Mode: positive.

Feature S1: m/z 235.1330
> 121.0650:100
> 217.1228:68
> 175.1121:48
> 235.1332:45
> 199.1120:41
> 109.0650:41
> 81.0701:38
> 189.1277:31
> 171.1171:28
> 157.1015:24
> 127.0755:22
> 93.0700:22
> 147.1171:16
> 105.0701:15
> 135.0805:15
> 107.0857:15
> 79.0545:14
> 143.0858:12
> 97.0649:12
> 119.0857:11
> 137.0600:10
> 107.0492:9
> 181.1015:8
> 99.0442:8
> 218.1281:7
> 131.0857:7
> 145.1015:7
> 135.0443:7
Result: Level 3: related to the [M+H]+ ion of Rupestonic acid, C=C(C(=O)O)C1CCC(C)C2CC(=O)C(C)=C2C1, with -CH2 (-14.0157 Da). Formula C14H18O3, [M+H]+. Most simply one CH2 fewer (demethylated form or lower homolog), position undetermined. The formula is firmer than the structure. Retention time: 2.9 min.
Peak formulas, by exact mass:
- 235.1332: C14H19O3+ precursor
- 217.1228: C14H17O2+ loss of H2O
- 199.1120: C14H15O+ loss of 2 H2O
- 189.1277: C13H17O+ loss of CH2O2
- 181.1015: C14H13+ loss of 3 H2O
- 175.1121: C12H15O+ loss of C2H4O2
- 171.1171: C13H15+ loss of CH2O2 + H2O
- 157.1015: C12H13+ loss of C2H6O3
- 147.1171: C11H15+ loss of C3H4O3
- 145.1015: C11H13+ loss of C3H6O3
- 143.0858: C11H11+ loss of C3H8O3
- 135.0805: C9H11O+
- 131.0857: C10H11+
- 121.0650: C8H9O+
- 119.0857: C9H11+
- 109.0650: C7H9O+
- 107.0857: C8H11+
- 107.0492: C7H7O+
- 105.0701: C8H9+
- 97.0649: C6H9O+
- 93.0700: C7H9+
- 81.0701: C6H9+
- 79.0545: C6H7+

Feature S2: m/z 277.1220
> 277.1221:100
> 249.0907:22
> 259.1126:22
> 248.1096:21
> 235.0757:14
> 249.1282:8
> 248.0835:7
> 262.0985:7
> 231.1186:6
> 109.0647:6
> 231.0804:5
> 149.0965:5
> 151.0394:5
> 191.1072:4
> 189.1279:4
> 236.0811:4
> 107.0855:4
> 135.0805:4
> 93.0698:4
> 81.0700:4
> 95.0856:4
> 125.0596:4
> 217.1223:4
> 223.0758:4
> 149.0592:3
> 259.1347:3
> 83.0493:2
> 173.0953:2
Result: Composition C19H17O2+; not identified further. Confidence 1.00. Retention time: 2.9 min.
Peak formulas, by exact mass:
- 277.1221: C19H17O2+ precursor
- 262.0985: C18H14O2+•
- 259.1126: C19H15O+ loss of H2O
- 249.1282: C18H17O+ loss of CO
- 249.0907: C17H13O2+ loss of C2H4
- 248.0835: C17H12O2+•
- 235.0757: C16H11O2+ loss of C3H6
- 231.0804: C17H11O+ loss of C2H6O
- 223.0758: C15H11O2+ loss of C4H6
- 149.0592: C9H9O2+
- 135.0805: C9H11O+
- 125.0596: C7H9O2+
- 109.0647: C7H9O+
- 107.0855: C8H11+
- 95.0856: C7H11+
- 93.0698: C7H9+
- 83.0493: C5H7O+
- 81.0700: C6H9+
Structure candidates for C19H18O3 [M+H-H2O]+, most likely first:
- Tanshinone Iia, Cc1coc2c1C(=O)C(=O)c1c-2ccc2c1CCCC2(C)C 21%
- other 79%

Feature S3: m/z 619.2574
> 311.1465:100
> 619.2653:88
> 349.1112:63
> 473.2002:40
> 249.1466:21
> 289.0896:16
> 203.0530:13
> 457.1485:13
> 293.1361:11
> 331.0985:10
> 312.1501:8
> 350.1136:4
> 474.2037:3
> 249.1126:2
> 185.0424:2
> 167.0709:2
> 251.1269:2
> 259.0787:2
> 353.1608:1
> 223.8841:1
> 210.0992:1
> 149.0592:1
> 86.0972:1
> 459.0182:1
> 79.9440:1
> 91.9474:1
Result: No confident match or formula. Retention time: 2.9 min.

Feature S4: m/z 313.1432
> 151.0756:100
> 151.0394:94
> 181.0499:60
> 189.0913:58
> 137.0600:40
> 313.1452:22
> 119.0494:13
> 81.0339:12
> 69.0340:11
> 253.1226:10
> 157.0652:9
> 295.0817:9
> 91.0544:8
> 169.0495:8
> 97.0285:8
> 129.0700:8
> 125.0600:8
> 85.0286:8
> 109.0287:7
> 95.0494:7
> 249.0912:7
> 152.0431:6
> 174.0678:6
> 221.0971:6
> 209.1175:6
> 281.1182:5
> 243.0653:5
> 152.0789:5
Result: Composition C19H21O4+; not identified further. Confidence 0.99. Retention time: 3.0 min.
Peak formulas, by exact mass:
- 313.1452: C19H21O4+ precursor
- 281.1182: C18H17O3+ loss of CH4O
- 253.1226: C17H17O2+ loss of C2H4O2
- 249.0912: C17H13O2+ loss of C2H8O2
- 243.0653: C14H11O4+ loss of C5H10
- 221.0971: C16H13O+ loss of C3H8O3
- 209.1175: C12H17O3+
- 189.0913: C12H13O2+
- 181.0499: C9H9O4+
- 169.0495: C8H9O4+
- 157.0652: C11H9O+
- 151.0756: C9H11O2+
- 151.0394: C8H7O3+
- 137.0600: C8H9O2+
- 129.0700: C10H9+
- 125.0600: C7H9O2+
- 119.0494: C8H7O+
- 109.0287: C6H5O2+
- 97.0285: C5H5O2+
- 95.0494: C6H7O+
- 91.0544: C7H7+
- 85.0286: C4H5O2+
- 81.0339: C5H5O+
- 69.0340: C4H5O+

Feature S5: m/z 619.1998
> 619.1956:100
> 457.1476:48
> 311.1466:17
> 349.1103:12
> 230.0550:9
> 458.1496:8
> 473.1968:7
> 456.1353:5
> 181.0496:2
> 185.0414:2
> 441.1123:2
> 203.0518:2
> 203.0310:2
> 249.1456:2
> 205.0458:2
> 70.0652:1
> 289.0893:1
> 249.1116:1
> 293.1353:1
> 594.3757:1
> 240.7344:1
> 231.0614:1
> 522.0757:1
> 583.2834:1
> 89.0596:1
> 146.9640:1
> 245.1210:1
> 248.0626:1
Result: Unknown. Retention time: 2.9 min.

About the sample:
Source: Homo sapiens
Acquired on: Q Exactive
Preparation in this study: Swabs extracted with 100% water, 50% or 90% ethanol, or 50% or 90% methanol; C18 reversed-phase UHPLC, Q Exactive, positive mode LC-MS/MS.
Sample metadata: extract: 90% methanol; material: feces; swab type: S2; method: C18 RP-UHPLC Q Exactive positive
Data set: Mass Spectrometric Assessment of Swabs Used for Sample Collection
